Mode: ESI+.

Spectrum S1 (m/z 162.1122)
strong (>30%): 85.0284 [C4H5O2+ (loss of C3H11NO)] 102.0916 [C5H12NO+ (loss of C2H4O2)] 103.0383 [C4H7O3+ (loss of C3H9N)] 160.0973 162.1123 [C7H16NO3+ (precursor)]
medium (5-30%): 88.0759 [C4H10NO+ (loss of C3H6O2)] 103.0916
weak (<5%): 72.0812 [C4H10N+ (loss of C3H6O3)] 86.0324 104.0420 160.1302
What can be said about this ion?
Ion formula C7H16NO3+; adduct and structure open. RT 16 s.

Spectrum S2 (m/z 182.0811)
strong (>30%): 91.0543 [C7H7+ benzyl/tropylium] 95.0492 [C6H7O+ (loss of C3H5NO2)] 119.0486 [C8H7O+ (loss of CH5NO2)] 123.0436 [C7H7O2+ (loss of C2H5NO)] 136.0753 [C8H10NO+ tyrosine immonium]
medium (5-30%): 77.0389 [C6H5+ phenyl] 92.0574 107.0488 [C7H7O+ hydroxybenzyl] 118.0643 [C8H8N+ (loss of CH2O2 + H2O)] 147.0440 [C9H7O2+ (loss of H2O + NH3)]
weak (<5%): 120.0523 137.0789
Annotation?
[M+H]+, C9H11NO3, NC(Cc1ccc(O)cc1)C(=O)O, Tyrosine [level 2]. RT 20 s.

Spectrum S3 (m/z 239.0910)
strong (>30%): 165.0547 [C9H9O3+ (loss of C3H6O2)] 179.0701 [C10H11O3+ (loss of C2H4O2)] 193.0861 [C11H13O3+ (loss of CH2O2)]
medium (5-30%): 91.0539 [C7H7+] 93.0709 105.0690 [C8H9+] 119.0487 [C8H7O+] 119.0848 [C9H11+] 133.0640 [C9H9O+] 147.0438 [C9H7O2+ (loss of C3H8O3)] 147.0799 [C10H11O+ (loss of C2H4O4)] 149.0959 [C10H13O+ (loss of C2H2O4)] 151.0388 [C8H7O3+ (loss of C4H8O2)] 161.0612 175.0745 [C11H11O2+ (loss of CH2O2 + H2O)] 178.0612 194.0897
weak (<5%): 180.0746
Which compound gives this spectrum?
Ion C12H15O5+, likely [M+H]+ of C12H14O5; structure open. RT 231 s.
Ranked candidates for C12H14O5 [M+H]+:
  3-carboxy-4-methyl-5-propylene-2-furanpropanoic acid, CC=Cc1oc(CCC(=O)O)c(C(=O)O)c1C 0.36
  3,4-dimethyl-5-carboxyethyl-2-furanacrylic acid, Cc1c(C=CC(=O)O)oc(CCC(=O)O)c1C 0.05
  none of these 0.59

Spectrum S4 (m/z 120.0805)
strong (>30%): 77.0387 [C6H5+ (loss of C2H5N)] 91.0545 [C7H7+ (loss of CH3N)] 103.0540 [C8H7+ (loss of NH3)]
medium (5-30%): 78.0432 95.0490 104.0574 105.0441 118.0654 120.0790
weak (<5%): 93.0670 102.0447
What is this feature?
Ion formula C8H10N+; adduct and structure open. RT 32 s.

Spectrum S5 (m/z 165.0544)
strong (>30%): 91.0544 [C7H7+ (loss of C2H2O3)] 95.0490 [C6H7O+ (loss of C3H2O2)] 119.0491 [C8H7O+ (loss of CH2O2)]
medium (5-30%): 65.0398 77.0388 [C6H5+ (loss of C3H4O3)] 84.9593 94.0407 103.0540 [C8H7+ (loss of CH2O3)] 105.0442 120.0530 123.0439 [C7H7O2+ (loss of C2H2O)] 147.0431 [C9H7O2+ (loss of H2O)]
Identity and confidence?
Ion formula C9H9O3+; adduct and structure open. RT 21 s.

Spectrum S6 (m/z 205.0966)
strong (>30%): 118.0647 [C8H8N+ (loss of C3H5NO2)] 143.0724 [C10H9N+•] 144.0803 [C10H10N+ (loss of CH3NO2)] 146.0596 [C9H8NO+ (loss of C2H5NO)]
medium (5-30%): 91.0537 [C7H7+] 115.0533 [C9H7+ (loss of C2H6N2O2)] 117.0581 119.0676 130.0647 [C9H8N+ indolylmethyl (quinolinium)] 132.0800 [C9H10N+ (loss of C2H3NO2)] 142.0647 [C10H8N+ (loss of CH5NO2)] 147.0633 159.0910 [C10H11N2+ tryptophan immonium] 170.0600 [C11H8NO+ (loss of H2O + NH3)] 188.0696 [C11H10NO2+ (loss of NH3)]
What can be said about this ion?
Tryptophan, C11H12N2O2, [M+H]+, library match (level 2). SMILES NC(Cc1c[nH]c2ccccc12)C(=O)O. RT 58 s.

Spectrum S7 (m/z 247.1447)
strong (>30%): 118.0644 [C8H8N+] 144.0800 [C10H10N+] 146.0598 [C9H8NO+] 188.0691
medium (5-30%): 84.9585 115.0542 [C9H7+] 117.0707 119.0675 142.0650 [C10H8N+] 143.0712 145.0835 147.0616 170.0577
Best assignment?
Ion formula C14H19N2O2+; adduct and structure open. RT 89 s.

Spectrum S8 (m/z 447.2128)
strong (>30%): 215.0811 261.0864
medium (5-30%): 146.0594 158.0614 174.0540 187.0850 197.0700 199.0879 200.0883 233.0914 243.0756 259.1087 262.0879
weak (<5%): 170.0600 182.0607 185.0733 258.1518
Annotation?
Not annotated. RT 230 s.

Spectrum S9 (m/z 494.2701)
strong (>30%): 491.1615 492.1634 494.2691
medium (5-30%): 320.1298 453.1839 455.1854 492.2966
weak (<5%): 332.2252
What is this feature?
No annotation. RT 264 s.

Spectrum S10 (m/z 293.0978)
strong (>30%): 132.0652 [C5H10NO3+] 160.0601 [C6H10NO4+]
medium (5-30%): 86.0599 [C4H8NO+] 88.0393 [C3H6NO2+] 102.0547 [C4H8NO2+] 114.0547 [C5H8NO2+]
weak (<5%): 74.0602 [C3H8NO+] 133.0684
What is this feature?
C10H16N2O8, seen as [M+H]+. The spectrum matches EDTA, O=C(O)CN(CCN(CC(=O)O)CC(=O)O)CC(=O)O (MSI level 2). RT 17 s.

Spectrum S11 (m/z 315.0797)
strong (>30%): 315.0796 [C10H16N2NaO8+ (precursor)]
medium (5-30%): 182.0423 [C6H9NNaO4+] 257.0742 [C8H14N2NaO6+ (loss of C2H2O2)]
weak (<5%): 132.0650 137.1049 154.0107 [C4H5NNaO4+] 156.0254 160.0594 183.0460 211.0680 239.0636 [C8H12N2NaO5+ (loss of C2H4O3)] 256.0677 258.0767
What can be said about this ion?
Neutral formula C10H16N2O8 ([M+Na]+); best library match EDTA, SMILES O=C(O)CN(CCN(CC(=O)O)CC(=O)O)CC(=O)O. RT 16 s.

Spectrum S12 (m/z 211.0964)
strong (>30%): 151.0749 [C9H11O2+ (loss of C2H4O2)] 165.0909 [C10H13O2+ (loss of CH2O2)]
medium (5-30%): 91.0550 [C7H7+] 103.0541 [C8H7+] 105.0696 [C8H9+] 121.0650 [C8H9O+ (loss of C3H6O3)] 135.0814 150.0670 152.0792
Which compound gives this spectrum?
Level 3: related to the [M+H]+ ion of 46-dimethylcurvulinic acid, CC(=O)c1c(O)c(C)c(O)c(C)c1CC(=O)O, with -CO (-27.9949 Da). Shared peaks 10, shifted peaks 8. So [M+H]+ of C11H14O4. The formula is firmer than the structure. RT 280 s.

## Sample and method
Organism or sample type: Homo sapiens
Acquired on: maXis
Preparation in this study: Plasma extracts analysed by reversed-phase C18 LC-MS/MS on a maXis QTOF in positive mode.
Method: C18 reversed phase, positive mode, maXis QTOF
Material: blood plasma
Data set: ONR - Human-Plasma - QTOF
Keywords: human, plasma
